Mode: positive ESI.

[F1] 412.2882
56.050;0.24 "C3H6N+"
67.055;0.14 "C5H7+"
69.070;0.08 "C5H9+"
71.086;0.09 "C5H11+"
81.070;0.12 "C6H9+"
91.888;0.13
95.086;0.22 "C7H11+"
104.053;0.66 "C4H10NS+"
109.102;0.10 "C8H13+"
125.097;0.08
133.032;0.41 "C5H9O2S+"
150.058;1.00 "C5H12NO2S+"
345.238;0.25
364.285;0.17 "C22H38NO3+"
[M+H]+ of C23H41NO3S. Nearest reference: FA 18:2 amide of methionine; the fit is partial. Compound class: N-acyl amide. Observed at 384 s.

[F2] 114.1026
55.055;0.10 "C4H7+"
56.050;0.31 "C3H6N+"
58.066;0.16 "C3H8N+"
59.037;0.09
59.061;0.10 "C2H7N2+"
67.029;0.11
70.065;0.76 "C4H8N+"
71.061;0.16 "C3H7N2+"
72.081;0.55 "C4H10N+"
73.076;0.48 "C3H9N2+"
83.060;0.25 "C4H7N2+"
96.081;0.35
97.076;1.00 "C5H9N2+"
114.103;0.80 "precursor"
Composition C5H12N3+; not identified further. Observed at 490 s.

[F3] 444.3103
81.070;0.08 "C6H9+"
91.888;0.03
95.086;0.06 "C7H11+"
97.101;0.03 "C7H13+"
109.101;0.06 "C8H13+"
123.044;0.03 "C7H7O2+"
136.076;0.31 "C8H10NO+"
137.097;0.03
165.055;0.18 "C9H9O3+"
165.091;1.00 "C10H13O2+"
166.058;0.02
166.095;0.09
182.082;0.27 "C9H12NO3+"
183.085;0.02
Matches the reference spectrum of FA 18:2 amide of tyrosine: C27H41NO4, ion [M+H]+. Class: N-acyl amide. Observed at 362 s.

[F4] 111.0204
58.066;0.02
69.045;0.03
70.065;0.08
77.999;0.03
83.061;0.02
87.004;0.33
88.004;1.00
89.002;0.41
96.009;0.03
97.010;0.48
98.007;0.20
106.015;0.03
Unknown. Observed at 396 s.

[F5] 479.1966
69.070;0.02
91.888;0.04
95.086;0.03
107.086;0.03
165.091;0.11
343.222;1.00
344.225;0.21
Unknown. Observed at 368 s.

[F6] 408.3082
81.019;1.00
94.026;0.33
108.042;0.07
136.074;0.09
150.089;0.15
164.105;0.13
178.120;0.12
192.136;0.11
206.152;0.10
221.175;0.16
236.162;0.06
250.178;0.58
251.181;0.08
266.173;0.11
Unassigned. Observed at 422 s.

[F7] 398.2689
57.070;0.10 "C4H9+"
81.070;0.11 "C6H9+"
84.081;0.18 "C5H10N+"
86.097;0.60 "C5H12N+"
95.086;0.16 "C7H11+"
98.097;0.26 "C6H12N+"
109.101;0.09 "C8H13+"
112.076;0.09 "C6H10NO+"
135.044;0.40 "C8H7O2+"
135.117;0.09 "C10H15+"
313.180;0.09 "C20H25O3+"
335.294;0.09
352.321;0.09
398.269;1.00 "precursor"
Likely formula C25H35NO3 ([M+H]+, ion C25H36NO3+). Class: Benzodioxoles. Observed at 394 s.
Chance of each structure for C25H35NO3 [M+H]+: O=C(C=CCCCCCCCCC=Cc1ccc2c(c1)OCO2)N1CCCCC1 48% | not listed 52%

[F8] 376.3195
71.086;0.04 "C5H11+"
81.070;0.05 "C6H9+"
90.977;0.11
91.889;0.08
95.085;0.05 "C7H11+"
97.065;0.13 "C6H9O+"
101.060;0.04 "C5H9O2+"
121.101;0.05 "C9H13+"
123.081;0.06 "C8H11O+"
150.128;0.05 "C10H16N+"
212.182;0.04
254.987;0.05
359.020;0.04
376.319;1.00 "precursor"
Composition C22H43NNaO2+; not identified further. This ion alone may not settle the call. Observed at 397 s.

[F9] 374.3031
62.060;0.09 "C2H8NO+"
79.055;0.02 "C6H7+"
81.070;0.03 "C6H9+"
95.085;0.03 "C7H11+"
109.101;0.02 "C8H13+"
111.081;0.02 "C7H11O+"
119.085;0.03 "C9H11+"
120.081;0.08 "C8H10N+"
121.101;0.05 "C9H13+"
123.080;0.02 "C8H11O+"
144.018;0.02
149.133;0.02 "C11H17+"
166.086;0.03
374.303;1.00 "precursor"
Composition C22H41NNaO2+; not identified further. This ion alone may not settle the call. Observed at 380 s.

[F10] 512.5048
57.070;0.09 "C4H9+"
70.065;0.04 "C4H8N+"
88.076;0.14 "C4H10NO+"
89.060;0.09
90.977;0.04
102.092;0.08 "C5H12NO+"
133.086;0.04
144.081;0.05
256.263;1.00 "C16H34NO+"
257.267;0.16
274.275;0.04 "C16H36NO2+"
283.263;0.84 "C18H35O2+"
284.267;0.16
512.505;0.37 "precursor"
Composition C32H66NO3+; not identified further. Observed at 412 s.

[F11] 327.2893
57.070;0.90 "C4H9+"
67.055;0.38 "C5H7+"
69.070;0.60 "C5H9+"
71.086;0.90 "C5H11+"
81.070;1.00 "C6H9+"
83.086;0.68 "C6H11+"
95.086;0.62 "C7H11+"
97.101;0.74 "C7H13+"
109.101;0.40 "C8H13+"
111.117;0.33 "C8H15+"
123.117;0.53 "C9H15+"
141.128;0.70 "C9H17O+"
245.226;0.34 "C18H29+"
299.258;0.42 "C18H35O3+"
Composition C20H39O3+; not identified further. Observed at 424 s.

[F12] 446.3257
57.070;0.05 "C4H9+"
69.070;0.04 "C5H9+"
71.086;0.04
81.070;0.05 "C6H9+"
95.086;0.04 "C7H11+"
97.101;0.04
120.081;1.00 "C8H10N+"
121.084;0.06
165.091;0.53 "C10H13O2+"
166.086;0.45 "C9H12NO2+"
166.094;0.10
167.090;0.05
191.107;0.04
400.320;0.09 "C26H42NO2+"
Composition C27H44NO4+; not identified further. Class: Carboxylic acids and derivatives. Observed at 369 s.

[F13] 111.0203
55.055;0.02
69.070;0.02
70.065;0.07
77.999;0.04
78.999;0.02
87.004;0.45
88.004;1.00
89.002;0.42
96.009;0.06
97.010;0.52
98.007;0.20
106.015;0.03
Not annotated. Observed at 364 s.

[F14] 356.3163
57.070;0.16 "C4H9+"
69.070;0.17 "C5H9+"
81.070;0.09 "C6H9+"
83.086;0.06 "C6H11+"
86.097;1.00 "C5H12N+"
95.086;0.15 "C7H11+"
109.101;0.12 "C8H13+"
132.102;0.83 "C6H14NO2+"
135.117;0.08 "C10H15+"
149.133;0.10 "C11H17+"
310.311;0.06 "C20H40NO+"
321.315;0.08
338.342;0.21
339.344;0.09
Likely formula C21H41NO3 ([M+H]+, ion C21H42NO3+). Class: Carboxylic acids and derivatives. Observed at 393 s.

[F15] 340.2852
60.045;0.36 "C2H6NO+"
67.055;0.20 "C5H7+"
69.070;0.33 "C5H9+"
71.086;0.17 "C5H11+"
81.070;0.27 "C6H9+"
83.086;0.38 "C6H11+"
95.086;0.32 "C7H11+"
97.101;0.22 "C7H13+"
109.101;0.28 "C8H13+"
121.101;0.19 "C9H13+"
123.117;0.24 "C9H15+"
277.216;0.26 "C18H29O2+"
298.274;0.23 "C18H36NO2+"
340.284;1.00 "precursor"
Composition C20H38NO3+; not identified further. Observed at 366 s.

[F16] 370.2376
69.070;0.21 "C5H9+"
71.086;0.11 "C5H11+"
84.081;0.17 "C5H10N+"
86.097;0.83 "C5H12N+"
88.112;0.13 "C5H14N+"
95.086;0.18 "C7H11+"
98.097;0.18 "C6H12N+"
106.050;0.29 "C3H8NO3+"
109.101;0.15 "C8H13+"
112.076;0.19 "C6H10NO+"
135.044;0.87 "C8H7O2+"
165.091;0.11 "C10H13O2+"
289.216;0.12 "C19H29O2+"
370.238;1.00 "precursor"
Likely formula C23H31NO3 ([M+H]+, ion C23H32NO3+). Class: Benzodioxoles. Observed at 364 s.
Chance of each structure for C23H31NO3 [M+H]+: O=C(C=CC=CCCCCCCc1ccc2c(c1)OCO2)N1CCCCC1 45% | not listed 55%
